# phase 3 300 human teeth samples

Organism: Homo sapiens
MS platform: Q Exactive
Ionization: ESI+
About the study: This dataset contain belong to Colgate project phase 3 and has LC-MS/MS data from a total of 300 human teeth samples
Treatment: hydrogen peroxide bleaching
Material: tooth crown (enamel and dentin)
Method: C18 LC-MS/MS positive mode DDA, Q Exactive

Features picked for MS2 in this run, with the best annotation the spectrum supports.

{"spectrum_id": 1, "retention_time_s": 74, "selected_ion_mz": 150.1280, "charge": "1+", "data": {"150.1279": [35, "C10H16N+ (precursor)"], "128.0197": 7, "122.0602": 4, "110.0087": 3, "108.0806": 3, "105.0701": [100, "C8H9+"], "100.0241": 3}}
Assignment: Ion formula C10H16N+; adduct and structure open. (p = 1.00)

{"spectrum_id": 2, "retention_time_s": 74, "selected_ion_mz": 102.0915, "charge": "1+", "data": {"102.0915": [60, "C5H12NO+ (precursor)"], "97.0081": 4, "87.0682": 4, "85.0649": [27, "C5H9O+"], "84.9599": 7, "84.0445": 3, "74.0966": [20, "C4H12N+"], "74.0603": [6, "C3H8NO+"], "72.0811": 3, "70.0655": [100, "C4H8N+"], "60.0448": [9, "C2H6NO+"], "58.0657": [8, "C3H8N+"], "57.0704": [9, "C4H9+"], "56.9652": 7, "55.0548": [8, "C4H7+"], "53.0391": [24, "C4H5+"], "53.0369": 3}}
Assignment: Ion formula C5H12NO+; adduct and structure open. (p = 1.00)

{"spectrum_id": 3, "retention_time_s": 75, "selected_ion_mz": 242.1500, "charge": "1+", "data": {"225.1235": [18, "C11H17N2O3+"], "211.1558": 20, "197.1291": [100, "C10H17N2O2+"], "154.0868": [13, "C8H12NO2+"], "138.0919": [18, "C8H12NO+"], "131.1183": [65, "C6H15N2O+"], "129.1026": [13, "C6H13N2O+"], "129.0664": [32, "C5H9N2O2+"], "126.0917": [15, "C7H12NO+"], "112.0757": [16, "C6H10NO+"], "98.0600": [12, "C5H8NO+"], "86.0966": [49, "C5H12N+"], "86.0602": [13, "C4H8NO+"], "84.0810": [31, "C5H10N+"], "84.0447": [36, "C4H6NO+"], "74.0967": [31, "C4H12N+"], "72.0812": [29, "C4H10N+"], "70.0656": [52, "C4H8N+"]}}
Assignment: Ion formula C11H20N3O3+; adduct and structure open. (p = 0.99)

{"spectrum_id": 4, "retention_time_s": 75, "selected_ion_mz": 256.1655, "charge": "1+", "data": {"256.1672": [6, "C12H22N3O3+ (precursor)"], "211.1443": [6, "C11H19N2O2+"], "211.1087": [5, "C10H15N2O3+"], "155.0820": [4, "C7H11N2O2+"], "149.0601": [16, "C9H9O2+"], "143.1184": 4, "140.0710": [100, "C7H10NO2+"], "129.1029": [6, "C6H13N2O+"], "115.0869": [9, "C5H11N2O+"], "112.0759": [81, "C6H10NO+"], "110.0601": [4, "C6H8NO+"], "105.0333": [4, "C7H5O+"], "100.0756": [5, "C5H10NO+"], "86.0967": [5, "C5H12N+"], "86.0602": [15, "C4H8NO+"], "84.0810": [6, "C5H10N+"], "72.0811": [5, "C4H10N+"], "70.0655": [31, "C4H8N+"]}}
Assignment: Ion formula C12H22N3O3+; adduct and structure open. (p = 0.96)

{"spectrum_id": 5, "retention_time_s": 76, "selected_ion_mz": 176.1073, "charge": "1+", "data": {"176.1068": [31, "C11H14NO+ (precursor)"], "159.1003": 4, "159.0550": 8, "158.0967": [100, "C11H12N+"], "130.0652": [8, "C9H8N+"]}}
Assignment: Ion formula C11H14NO+; adduct and structure open. (p = 1.00)

{"spectrum_id": 6, "retention_time_s": 77, "selected_ion_mz": 258.1816, "charge": "1+", "data": {"258.1828": [11, "C12H24N3O3+ (precursor)"], "240.1137": 3, "181.0972": [8, "C9H13N2O2+"], "171.0764": [17, "C7H11N2O3+"], "145.1340": [58, "C7H17N2O+"], "143.1182": [8, "C7H15N2O+"], "143.0817": [20, "C6H11N2O2+"], "120.0808": [5, "C8H10N+"], "115.0869": [5, "C5H11N2O+"], "113.0712": [22, "C5H9N2O+"], "109.0762": [21, "C6H9N2+"], "88.1122": [12, "C5H14N+"], "88.0758": [10, "C4H10NO+"], "86.0965": [8, "C5H12N+"], "86.0602": [100, "C4H8NO+"], "72.0811": [5, "C4H10N+"], "70.0656": [17, "C4H8N+"], "68.0501": [5, "C4H6N+"]}}
Assignment: C12H24N3O3+; most likely C12H23N3O3 as [M+H]+. No structure assigned. Likely class: Carboxylic acids and derivatives. (p = 0.91).
Structure candidates for C12H23N3O3 [M+H]+, most likely first: 0.14 CC(C)CCNC(=O)CNC(=O)C1CC(O)CN1 (in silico); 0.04 CCC(C)CNC(=O)CNC(=O)C1CC(O)CN1 (in silico); 0.82 other

{"spectrum_id": 7, "retention_time_s": 78, "selected_ion_mz": 122.0603, "charge": "1+", "data": {"117.1530": 13, "108.0447": [60, "C6H6NO+"], "96.0811": 19, "96.0448": [15, "C5H6NO+"], "82.0653": 100, "81.0702": 17, "79.0546": [21, "C6H7+"], "75.9376": 10, "52.9526": 10}}
Assignment: Ion formula C7H8NO+; adduct and structure open. (p = 0.98)

{"spectrum_id": 8, "retention_time_s": 78, "selected_ion_mz": 183.0768, "charge": "1+", "data": {"166.0864": 12, "165.1025": 4, "141.9589": 11, "141.1026": 5, "138.0919": 12, "138.0554": [8, "C7H8NO2+"], "137.0709": 4, "136.0760": 5, "131.9746": 4, "124.0760": [5, "C7H10NO+"], "123.0807": 7, "113.9640": 42, "101.9500": 5, "94.0289": [100, "C5H4NO+"], "82.0653": 4, "72.9374": 5, "70.0655": [12, "C4H8N+"]}}
Assignment: C8H11N2O3+; most likely C8H10N2O3 as [M+H]+. No structure assigned. (p = 0.93).
Structure candidates for C8H10N2O3 [M+H]+, most likely first: 0.14 2-(1H-pyrrole-2-carbonylamino)propanoic acid, CC(NC(=O)c1ccc[nH]1)C(=O)O; 0.86 other

{"spectrum_id": 9, "retention_time_s": 78, "selected_ion_mz": 187.1444, "charge": "1+", "data": {"187.1444": [69, "C9H19N2O2+ (precursor)"], "170.1177": [14, "C9H16NO2+"], "153.0911": 22, "142.1232": [35, "C8H16NO+"], "129.0915": [17, "C7H13O2+"], "128.1076": [13, "C7H14NO+"], "127.1232": [15, "C7H15N2+"], "125.0962": [26, "C8H13O+"], "123.0808": [31, "C8H11O+"], "121.0763": [13, "C7H9N2+"], "111.0805": [29, "C7H11O+"], "109.0651": [100, "C7H9O+"], "97.0652": [14, "C6H9O+"], "86.0966": [74, "C5H12N+"], "86.0602": [72, "C4H8NO+"], "81.0701": [18, "C6H9+"], "70.0654": [14, "C4H8N+"], "69.0703": [24, "C5H9+"]}}
Assignment: Ion formula C9H19N2O2+; adduct and structure open. (p = 0.96)

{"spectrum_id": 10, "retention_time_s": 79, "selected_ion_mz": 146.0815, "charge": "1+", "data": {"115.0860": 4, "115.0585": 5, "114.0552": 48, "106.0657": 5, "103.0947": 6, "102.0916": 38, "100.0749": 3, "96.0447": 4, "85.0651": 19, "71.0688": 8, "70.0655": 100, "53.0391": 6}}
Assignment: Unassigned.

{"spectrum_id": 11, "retention_time_s": 82, "selected_ion_mz": 153.1025, "charge": "1+", "data": {"153.1025": [100, "C8H13N2O+ (precursor)"], "138.0792": [5, "C7H10N2O+•"], "137.1161": 2, "136.1125": 11, "136.0763": [4, "C8H10NO+"], "126.0917": [2, "C7H12NO+"], "125.1080": [2, "C7H13N2+"], "122.0602": [2, "C7H8NO+"], "112.0760": [3, "C6H10NO+"], "111.0555": [2, "C5H7N2O+"], "108.0810": [4, "C7H10N+"], "95.0492": [2, "C6H7O+"], "86.0966": [4, "C5H12N+"], "84.0810": [13, "C5H10N+"], "80.0497": [3, "C5H6N+"], "72.0811": [2, "C4H10N+"], "70.0655": [2, "C4H8N+"], "67.0546": [2, "C5H7+"]}}
Assignment: C8H13N2O+; most likely C8H12N2O as [M+H]+. No structure assigned. (p = 0.94)

{"spectrum_id": 12, "retention_time_s": 83, "selected_ion_mz": 183.1132, "charge": "1+", "data": {"168.1385": 19, "168.1021": 33, "166.1340": 23, "166.0863": [18, "C9H12NO2+"], "154.0867": [22, "C8H12NO2+"], "140.1076": [31, "C8H14NO+"], "139.0864": [12, "C7H11N2O+"], "138.0920": [13, "C8H12NO+"], "129.1027": [34, "C6H13N2O+"], "126.0917": [100, "C7H12NO+"], "123.0808": [12, "C8H11O+"], "115.0869": [11, "C5H11N2O+"], "114.9566": 12, "109.0651": [24, "C7H9O+"], "84.9599": 31, "84.0810": [13, "C5H10N+"], "72.0812": [20, "C4H10N+"], "70.0655": [45, "C4H8N+"]}}
Assignment: Ion formula probably C9H15N2O2+. (p = 0.80)
